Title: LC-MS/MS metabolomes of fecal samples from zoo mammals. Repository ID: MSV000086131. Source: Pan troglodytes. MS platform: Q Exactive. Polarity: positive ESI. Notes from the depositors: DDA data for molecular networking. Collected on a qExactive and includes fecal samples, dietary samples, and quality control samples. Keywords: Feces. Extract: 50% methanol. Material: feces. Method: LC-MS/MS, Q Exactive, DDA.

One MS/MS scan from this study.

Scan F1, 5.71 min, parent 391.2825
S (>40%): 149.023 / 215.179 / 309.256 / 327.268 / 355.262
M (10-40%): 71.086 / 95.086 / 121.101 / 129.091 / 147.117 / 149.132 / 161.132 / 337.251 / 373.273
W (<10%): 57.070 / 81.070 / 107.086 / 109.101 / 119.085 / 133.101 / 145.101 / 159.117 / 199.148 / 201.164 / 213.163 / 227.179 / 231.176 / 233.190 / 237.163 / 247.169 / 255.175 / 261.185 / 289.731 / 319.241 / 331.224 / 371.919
C24H38O4, [M+H]+: 12-Ketolithocholic acid or an isomer (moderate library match). C12(C)CCC(O)CC1CCC1C2CC(=O)C2(C)C(C(C)CCC(=O)O)CCC12.
Assigned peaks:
- 373.273 = C24H37O3+ (loss of H2O)
- 355.262 = C24H35O2+ (loss of 2 H2O)
- 337.251 = C24H33O+ (loss of 3 H2O)
- 327.268 = C23H35O+ (loss of CH2O2 + H2O)
- 319.241 = C24H31+ (loss of H8O4)
- 261.185 = C17H25O2+ (loss of C7H14O2)
- 247.169 = C16H23O2+ (loss of C8H16O2)
- 227.179 = C17H23+ (loss of C7H16O4)
- 215.179 = C16H23+ (loss of C8H16O4)
- 213.163 = C16H21+ (loss of C8H18O4)
- 201.164 = C15H21+ (loss of C9H18O4)
- 199.148 = C15H19+ (loss of C9H20O4)
- 161.132 = C12H17+
- 159.117 = C12H15+
- 149.132 = C11H17+
- 149.023 = C8H5O3+
- 147.117 = C11H15+
- 145.101 = C11H13+
- 133.101 = C10H13+
- 121.101 = C9H13+
- 119.085 = C9H11+
- 109.101 = C8H13+
- 107.086 = C8H11+
- 95.086 = C7H11+
- 81.070 = C6H9+
